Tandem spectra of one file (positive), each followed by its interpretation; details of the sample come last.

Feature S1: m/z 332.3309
strong (>30%): 91.055 [C7H7+] 332.331 [precursor]
medium (5-30%): 240.268 [C16H34N+ (C7H8 lost)] 241.272
weak (<5%): 92.058
Call: Composition C23H42N+; not identified further. Class: Benzene and substituted derivatives. (p = 1.00). Retention 5.5 min.

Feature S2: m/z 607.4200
strong (>30%): 177.055 [C10H9O3+]
medium (5-30%): 145.028 [C9H5O2+] 178.058
Call: Composition C35H59O8+; not identified further. (p = 0.99). Retention 6.0 min.

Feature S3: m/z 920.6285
strong (>30%): 299.258 [C18H35O3+] 337.274 [C21H37O3+] 561.488 [C36H65O4+]
medium (5-30%): 81.071 [C6H9+] 83.087 85.029 [C4H5O2+] 85.103 87.045 89.061 91.040 95.086 [C7H11+] 97.103 102.069 109.101 [C8H13+] 117.093 121.103 123.119 133.087 146.096 225.226 263.242 300.262 338.283 562.490
weak (<5%): 145.051 [C6H9O4+] 163.062
Call: Head-group and chain ions give digalactosyldiacylglycerol: DGDG 15:0_18:2, C48H86O15, [M+NH4]+. Retention 6.7 min.

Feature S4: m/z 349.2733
strong (>30%): 179.143 [C12H19O+] 349.273 [precursor]
medium (5-30%): 123.081 [C8H11O+] 180.146 293.211 [C18H29O3+ (C4H8 lost)] 331.263 [C22H35O2+ (H2O lost)]
weak (<5%): 81.070 [C6H9+] 83.086 [C6H11+] 93.070 [C7H9+] 95.086 [C7H11+] 107.086 [C8H11+] 109.065 [C7H9O+] 109.101 [C8H13+] 119.086 [C9H11+] 121.101 [C9H13+] 124.084 133.101 [C10H13+] 147.117 [C11H15+] 149.132 [C11H17+] 294.214
Call: Composition C22H37O3+; not identified further. (p = 0.99). Retention 5.5 min.

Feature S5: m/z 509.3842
strong (>30%): 95.086 [C7H11+] 107.086 [C8H11+] 109.102 [C8H13+] 111.082 121.101 [C9H13+] 125.096 [C8H13O+] 135.117 [C10H15+] 153.091 [C9H13O2+] 157.086 [C8H13O3+] 171.102 [C9H15O3+] 191.182
medium (5-30%): 81.070 [C6H9+] 83.086 [C6H11+] 85.065 [C5H9O+] 93.070 [C7H9+] 97.066 97.102 [C7H13+] 99.081 [C6H11O+] 113.096 [C7H13O+] 123.117 [C9H15+] 137.132 [C10H17+] 147.117 [C11H15+] 149.135 167.145 199.133 [C11H19O3+] 209.190 [C14H25O+] 211.133 [C12H19O3+] 265.180 [C16H25O3+]
Call: Composition C30H53O6+; not identified further. (p = 1.00). Retention 5.8 min.

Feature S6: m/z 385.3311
strong (>30%): 83.086 [C6H11+] 97.102 [C7H13+] 385.331 [precursor]
medium (5-30%): 79.055 [C6H7+] 81.070 [C6H9+] 85.102 [C6H13+] 93.070 [C7H9+] 95.086 [C7H11+] 97.065 [C6H9O+] 107.086 [C8H11+] 109.102 [C8H13+] 111.081 [C7H11O+] 111.117 [C8H15+] 121.101 [C9H13+] 123.117 [C9H15+] 125.096 [C8H13O+] 135.117 [C10H15+] 139.112 [C9H15O+] 149.132 [C11H17+] 153.130 163.150 167.143 [C11H19O+] 177.164 [C13H21+] 275.273 293.284 367.320 [C23H43O3+ (H2O lost)] 368.323
weak (<5%): 294.289
Call: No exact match. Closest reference: Lactobacillic acid, CCCCCCC1CC1CCCCCCCCCC(=O)O ([M+H]+ 297.2788), shifted by +88.0524 (+C4H8O2). (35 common, 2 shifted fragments) Ion C23H45O4+, neutral C23H44O4. The formula is firmer than the structure. Retention 5.5 min.

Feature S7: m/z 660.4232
strong (>30%): 81.070 [C6H9+] 95.086 [C7H11+] 519.404 [C32H55O5+] 520.408
medium (5-30%): 79.055 [C6H7+] 85.065 [C5H9O+] 89.060 93.070 [C7H9+] 105.070 [C8H9+] 107.086 [C8H11+] 109.102 [C8H13+] 119.086 [C9H11+] 121.101 [C9H13+] 123.117 [C9H15+] 133.086 147.117 [C11H15+] 165.127 [C11H17O+] 184.073 [C5H15NO4P+] 208.170 [C13H22NO+] 226.180 [C13H24NO2+] 257.175 [C14H25O4+] 306.279 [C20H36NO+] 380.183 [C16H31NO7P+] 521.409 642.413 [C34H61NO8P+ (H2O lost)] 643.417
weak (<5%): 83.086 [C6H11+] 91.055 [C7H7+]
Call: Composition C34H63NO9P+; not identified further. Class: Glycerophospholipids. (p = 0.92). Retention 5.6 min.

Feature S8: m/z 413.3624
strong (>30%): 83.086 [C6H11+] 97.102 [C7H13+] 413.362 [precursor]
medium (5-30%): 81.070 [C6H9+] 85.102 [C6H13+] 93.070 [C7H9+] 95.086 [C7H11+] 97.065 [C6H9O+] 107.086 [C8H11+] 109.101 [C8H13+] 111.081 [C7H11O+] 111.117 [C8H15+] 121.101 [C9H13+] 123.117 [C9H15+] 125.096 [C8H13O+] 135.117 [C10H15+] 139.112 [C9H15O+] 149.132 [C11H17+] 153.127 [C10H17O+] 163.148 [C12H19+] 167.145 177.164 [C13H21+] 303.304 [C22H39+] 321.315 [C22H41O+ (C3H8O3 lost)] 322.318 395.352 [C25H47O3+ (H2O lost)] 396.355
weak (<5%): 181.159 [C12H21O+]
Call: Composition C25H49O4+; not identified further. (p = 0.99). Retention 5.7 min.

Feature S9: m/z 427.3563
strong (>30%): 81.070 [C6H9+] 83.086 [C6H11+] 411.362 427.357 [precursor]
medium (5-30%): 85.103 93.071 [C7H9+] 95.086 [C7H11+] 97.102 [C7H13+] 105.071 106.088 107.086 [C8H11+] 109.103 111.118 121.101 [C9H13+] 123.117 [C9H15+] 133.101 [C10H13+] 135.119 145.103 147.119 149.135 157.103 159.117 [C12H15+] 163.114 165.094 173.135 175.112 [C12H15O+] 229.162 393.351
Call: Composition C29H47O2+; not identified further. Class: Steroids and steroid derivatives. (p = 1.00). Retention 6.4 min.
Candidates for C29H46O2 [M+H]+, with the chance of each: 6-Hydroxystigmasta-4,22-dien-3-one, CCC(C=CC(C)C1CCC2C3CC(O)C4=CC(=O)CCC4(C)C3CCC12C)C(C)C 0.15; 7-Oxostigmasterol, CCC(C=CC(C)C1CCC2C3C(=O)C=C4CC(O)CCC4(C)C3CCC12C)C(C)C 0.07; none of these 0.78

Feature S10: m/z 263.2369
strong (>30%): 81.070 [C6H9+] 95.086 [C7H11+] 109.102 [C8H13+] 123.117 [C9H15+] 245.226 [C18H29+ (H2O lost)] 263.237 [precursor]
medium (5-30%): 79.055 [C6H7+] 83.086 [C6H11+] 91.055 [C7H7+] 93.070 [C7H9+] 96.090 97.065 [C6H9O+] 97.102 [C7H13+] 105.070 [C8H9+] 107.086 [C8H11+] 119.086 [C9H11+] 121.101 [C9H13+] 133.101 [C10H13+] 135.117 [C10H15+] 137.134 147.117 [C11H15+] 149.133 [C11H17+] 151.148 [C11H19+] 161.132 [C12H17+] 163.148 [C12H19+] 165.164 [C12H21+ (C6H10O lost)] 175.148 [C13H19+ (C5H12O lost)] 246.230
Call: Composition C18H31O+; not identified further. Class: Fatty Acyls. (p = 1.00). Retention 5.6 min.

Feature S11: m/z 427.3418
strong (>30%): 81.070 [C6H9+] 83.086 [C6H11+] 95.086 [C7H11+] 97.102 [C7H13+] 109.102 [C8H13+] 371.315 427.342 [precursor]
medium (5-30%): 85.102 [C6H13+] 93.070 [C7H9+] 97.065 [C6H9O+] 107.086 [C8H11+] 111.081 [C7H11O+] 111.117 [C8H15+] 121.101 [C9H13+] 123.117 [C9H15+] 125.096 [C8H13O+] 135.117 [C10H15+] 139.112 [C9H15O+] 149.133 [C11H17+] 153.127 [C10H17O+] 163.148 [C12H19+] 289.288 307.299 317.284 [C22H37O+] 324.326 335.294 [C22H39O2+ (C3H8O3 lost)] 372.319 409.331 [C25H45O4+ (H2O lost)]
Call: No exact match. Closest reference: MG 18:1 ([M+H]+ 357.2999), shifted by +70.0419 (+C4H6O). (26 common, 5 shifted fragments) Ion C25H47O5+, neutral C25H46O5. The link is tentative. Retention 5.6 min.

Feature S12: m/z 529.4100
strong (>30%): 81.070 [C6H9+] 83.086 [C6H11+] 85.102 [C6H13+] 95.086 [C7H11+] 97.102 [C7H13+] 109.101 [C8H13+] 121.101 [C9H13+] 123.117 [C9H15+] 135.117 [C10H15+] 149.132 [C11H17+] 363.325 [C24H43O2+] 399.347 [C24H47O4+] 437.363 [C27H49O4+ (C3H8O3 lost)] 455.373 [C27H51O5+ (C3H6O2 lost)] 529.410 [precursor]
medium (5-30%): 93.070 [C7H9+] 107.087 111.117 [C8H15+] 137.132 [C10H17+] 139.112 [C9H15O+] 163.148 [C12H19+] 335.330 [C23H43O+] 345.315 364.329 400.351 438.367 456.376 511.398 [C30H55O6+ (H2O lost)]
Call: Ion formula probably C30H57O7+. (p = 0.56). Retention 5.6 min.

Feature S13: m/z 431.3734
strong (>30%): 81.070 [C6H9+] 83.086 [C6H11+] 95.086 [C7H11+] 97.102 [C7H13+] 413.362 [C25H49O4+ (H2O lost)] 414.366
medium (5-30%): 85.102 [C6H13+] 93.070 [C7H9+] 97.065 [C6H9O+] 107.086 [C8H11+] 109.101 [C8H13+] 111.082 111.117 [C8H15+] 121.101 [C9H13+] 123.117 [C9H15+] 125.096 [C8H13O+] 135.117 [C10H15+] 139.112 [C9H15O+] 149.132 [C11H17+] 153.127 [C10H17O+] 163.148 [C12H19+] 167.143 [C11H19O+] 177.164 [C13H21+] 181.159 [C12H21O+] 191.179 [C14H23+] 303.304 [C22H39+] 321.315 [C22H41O+] 395.352 [C25H47O3+ (2 H2O lost)]
Call: Ion C25H51O5+, likely [M+H]+ of C25H50O5; structure open. Class: Fatty Acyls. (p = 0.96). Retention 5.7 min.

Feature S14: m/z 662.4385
strong (>30%): 521.420 [C32H57O5+] 522.424
medium (5-30%): 81.070 [C6H9+] 83.086 [C6H11+] 89.061 93.070 [C7H9+] 95.086 [C7H11+] 97.065 [C6H9O+] 97.102 [C7H13+] 105.070 [C8H9+] 107.086 [C8H11+] 109.102 [C8H13+] 111.081 [C7H11O+] 121.103 123.117 [C9H15+] 133.086 142.086 [C7H12NO2+] 149.132 [C11H17+] 154.086 [C8H12NO2+] 167.143 [C11H19O+] 184.073 [C5H15NO4P+] 228.196 [C13H26NO2+] 241.180 [C14H25O3+] 242.183 306.278 [C20H36NO+] 337.274 [C21H37O3+] 482.382 523.484
Call: Composition C34H65NO9P+; not identified further. (p = 0.97). Retention 5.5 min.

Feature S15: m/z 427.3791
strong (>30%): 81.070 [C6H9+] 83.086 [C6H11+] 95.086 [C7H11+] 97.102 [C7H13+] 427.378 [precursor]
medium (5-30%): 85.102 [C6H13+] 93.070 [C7H9+] 97.066 107.086 [C8H11+] 109.101 [C8H13+] 111.081 [C7H11O+] 111.117 [C8H15+] 121.101 [C9H13+] 123.117 [C9H15+] 125.098 135.117 [C10H15+] 137.134 139.112 [C9H15O+] 149.133 [C11H17+] 153.127 [C10H17O+] 163.148 [C12H19+] 165.093 167.143 [C11H19O+] 317.320 [C23H41+] 335.330 [C23H43O+ (C3H8O3 lost)] 365.342 [C24H45O2+ (C2H6O2 lost)] 409.367 [C26H49O3+ (H2O lost)] 410.378
Call: Composition C26H51O4+; not identified further. Class: Fatty Acyls. (p = 1.00). Retention 5.8 min.

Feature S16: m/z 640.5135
strong (>30%): 81.071 [C6H9+] 95.086 [C7H11+] 293.211 [C18H29O3+] 313.273 [C19H37O3+]
medium (5-30%): 83.087 85.103 89.061 93.071 97.103 99.081 [C6H11O+] 107.087 109.102 [C8H13+] 121.103 123.118 125.098 133.088 133.103 135.119 253.144 [C14H21O4+] 275.205 277.216 [C18H29O2+] 294.214 295.231 [C21H29N+•] 314.282 367.248 [C21H35O5+] 507.414 605.477 [C37H65O6+ (H2O + NH3 lost)] 606.492
Call: Ion C37H70NO7+, likely [M+NH4]+ of C37H66O7; structure open. (p = 0.92). Retention 6.5 min.

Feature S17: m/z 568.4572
strong (>30%): 102.092 [C5H12NO+] 123.117 [C9H15+] 311.294 [C20H39O2+] 368.352 [C23H46NO2+] 369.356 568.457 [precursor]
medium (5-30%): 81.070 [C6H9+] 84.082 95.087 312.299
weak (<5%): 368.310
Call: Ion C33H62NO6+, likely [M+H]+ of C33H61NO6; structure open. Class: Fatty Acyls. (p = 0.96). Retention 6.4 min.
Candidates for C33H61NO6 [M+H]+, with the chance of each: CCCCCCCCCCCCCCCCCC(=O)OCCN1C(C)(C)CC(OC(=O)CCC(=O)O)CC1(C)C (in silico) 0.22; none of these 0.78

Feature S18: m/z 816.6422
strong (>30%): 89.060 [C4H9O2+] 133.086 [C6H13O3+]
medium (5-30%): 83.086 [C6H11+] 85.102 [C6H13+] 87.045 [C4H7O2+] 97.102 [C7H13+] 117.091 [C6H13O2+] 177.112 [C8H17O4+] 184.073 636.596 [C40H78NO4+]
weak (<5%): 90.065 335.258 [C21H35O3+]
Call: Ion C42H90NO13+, likely [M+NH4]+ of C42H86O13; structure open. Class: Organooxygen compounds. (p = 0.95). Retention 6.3 min.
Candidates for C42H86O13 [M+NH4]+, with the chance of each: CCCCCCCCCCCCCCCCCCOCCOCCOCCOCCOCCOCCOCCOCCOCCOCCOCCOCCO 0.30; none of these 0.70

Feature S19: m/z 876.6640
strong (>30%): 89.060 [C4H9O2+] 133.086 [C6H13O3+]
medium (5-30%): 85.102 [C6H13+] 87.045 [C4H7O2+] 97.102 [C7H13+] 117.091 [C6H13O2+] 177.112 [C8H17O4+] 184.073
weak (<5%): 83.087 102.069 227.204
Call: Ion C44H94NO15+, likely [M+NH4]+ of C44H90O15; structure open. Class: Organooxygen compounds. (p = 0.95). Retention 6.0 min.
Candidates for C44H90O15 [M+NH4]+, with the chance of each: CCCCCCCCCCCCCCCCOCCOCCOCCOCCOCCOCCOCCOCCOCCOCCOCCOCCOCCOCCO 0.43; none of these 0.57

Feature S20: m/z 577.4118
strong (>30%): 397.346 [C28H45O+] 398.350
medium (5-30%): 81.070 [C6H9+] 117.091 [C6H13O2+]
weak (<5%): 95.086 [C7H11+] 399.353 415.357 [C28H47O2+]
Call: Ion C34H57O7+, likely [M+H]+ of C34H56O7; structure open. Class: Steroids and steroid derivatives. (p = 0.95). Retention 5.7 min.
Candidates for C34H56O7 [M+H]+, with the chance of each: CC(C)C(C)CCC(C)C1CCC2C3C(=O)C=C4CC(OC5OC(CO)C(O)C(O)C5O)CCC4(C)C3CCC12C (in silico) 0.11; CC(C)C(C)CCC(C)C1CCC2C3CC=C4CC(OC5OC(CO)C(O)C(O)C5O)CCC4(C)C3C(=O)CC12C 0.04; none of these 0.85

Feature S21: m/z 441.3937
strong (>30%): 81.070 [C6H9+] 83.086 [C6H11+] 95.086 [C7H11+] 97.102 [C7H13+] 441.394 [precursor]
medium (5-30%): 79.055 [C6H7+] 85.102 [C6H13+] 93.070 [C7H9+] 97.065 [C6H9O+] 107.086 [C8H11+] 109.101 [C8H13+] 111.081 [C7H11O+] 111.117 [C8H15+] 121.101 [C9H13+] 123.117 [C9H15+] 125.096 [C8H13O+] 135.117 [C10H15+] 139.112 [C9H15O+] 149.132 [C11H17+] 153.127 [C10H17O+] 163.148 [C12H19+] 167.143 [C11H19O+] 177.164 [C13H21+] 331.336 [C24H43+] 349.346 [C24H45O+ (C3H8O3 lost)] 350.350 423.383 [C27H51O3+ (H2O lost)] 424.387
Call: Composition C27H53O4+; not identified further. (p = 1.00). Retention 5.9 min.

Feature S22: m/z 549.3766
strong (>30%): 531.366 [C30H52NaO6+ (H2O lost)] 532.369 549.377 [precursor]
medium (5-30%): 365.230 [C19H34NaO5+] 505.387 [C29H54NaO5+ (CO2 lost)] 533.382
weak (<5%): 487.376 [C29H52NaO4+ (CH2O3 lost)]
Call: Ion C30H54NaO7+, likely [M+Na]+ of C30H54O7; structure open. (p = 0.97). Retention 5.8 min.

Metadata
Source: Zea mays
Acquired on: Q-Exactive
Study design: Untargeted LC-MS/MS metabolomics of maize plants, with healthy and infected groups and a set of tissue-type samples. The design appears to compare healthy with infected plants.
Health: healthy
Method: Q-Exactive LC-MS/MS
Title: 3D-Maize I
MassIVE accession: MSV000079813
